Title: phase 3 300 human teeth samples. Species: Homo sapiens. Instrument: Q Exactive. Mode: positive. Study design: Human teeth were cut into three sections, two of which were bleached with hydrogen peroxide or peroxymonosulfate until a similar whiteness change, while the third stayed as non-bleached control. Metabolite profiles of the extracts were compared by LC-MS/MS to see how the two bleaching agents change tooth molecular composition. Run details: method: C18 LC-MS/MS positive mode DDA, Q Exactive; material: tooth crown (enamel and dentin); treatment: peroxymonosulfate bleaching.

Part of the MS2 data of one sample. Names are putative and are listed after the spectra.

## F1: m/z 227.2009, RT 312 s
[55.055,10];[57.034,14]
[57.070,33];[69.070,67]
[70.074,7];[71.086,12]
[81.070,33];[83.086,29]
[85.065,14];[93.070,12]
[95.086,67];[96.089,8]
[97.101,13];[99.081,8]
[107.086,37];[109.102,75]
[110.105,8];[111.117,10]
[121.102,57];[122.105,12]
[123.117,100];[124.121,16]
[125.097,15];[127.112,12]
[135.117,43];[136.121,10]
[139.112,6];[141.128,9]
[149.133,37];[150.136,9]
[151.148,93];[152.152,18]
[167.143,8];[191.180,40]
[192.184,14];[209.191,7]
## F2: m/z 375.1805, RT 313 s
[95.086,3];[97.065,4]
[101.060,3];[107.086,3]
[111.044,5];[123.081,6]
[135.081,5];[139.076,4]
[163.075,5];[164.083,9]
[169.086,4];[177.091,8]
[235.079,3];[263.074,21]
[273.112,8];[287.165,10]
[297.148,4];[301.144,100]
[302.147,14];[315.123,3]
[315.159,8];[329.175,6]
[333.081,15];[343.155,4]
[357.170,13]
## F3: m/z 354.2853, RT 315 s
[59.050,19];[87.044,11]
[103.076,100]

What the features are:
F1 (227.2009): Ion formula C14H27O2+; adduct and structure open.
Fragment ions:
  209.191 C14H25O+
  191.180 C14H23+
  167.143 C11H19O+
  151.148 C11H19+
  149.133 C11H17+
  141.128 C9H17O+
  139.112 C9H15O+
  127.112 C8H15O+
  125.097 C8H13O+
  123.117 C9H15+
  121.102 C9H13+
  111.117 C8H15+
  109.102 C8H13+
  107.086 C8H11+
  99.081 C6H11O+
  97.101 C7H13+
  95.086 C7H11+
  93.070 C7H9+
  85.065 C5H9O+
  83.086 C6H11+
  81.070 C6H9+
  71.086 C5H11+
  69.070 C5H9+
  57.070 C4H9+
  57.034 C3H5O+
  55.055 C4H7+
F2 (375.1805): Ion formula C21H27O6+; adduct and structure open. Confidence 0.99.
Fragment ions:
  357.170 C21H25O5+
  329.175 C20H25O4+
  315.159 C19H23O4+
  301.144 C18H21O4+
  297.148 C19H21O3+
  287.165 C18H23O3+
  273.112 C16H17O4+
  177.091 C11H13O2+
  169.086 C9H13O3+
  163.075 C10H11O2+
  139.076 C8H11O2+
  135.081 C9H11O+
  111.044 C6H7O2+
F3 (354.2853): Ion C17H40NO6+, likely [M+NH4]+ of C17H36O6; structure open. Likely class: Organooxygen compounds. Confidence 0.94.
Structure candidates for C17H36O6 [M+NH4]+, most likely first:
  0.42 CCCCOCCOCCOCOCCOCCOCCCC
  0.58 other
Fragment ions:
  103.076 C5H11O2+
  87.044 C4H7O2+
  59.050 C3H7O+
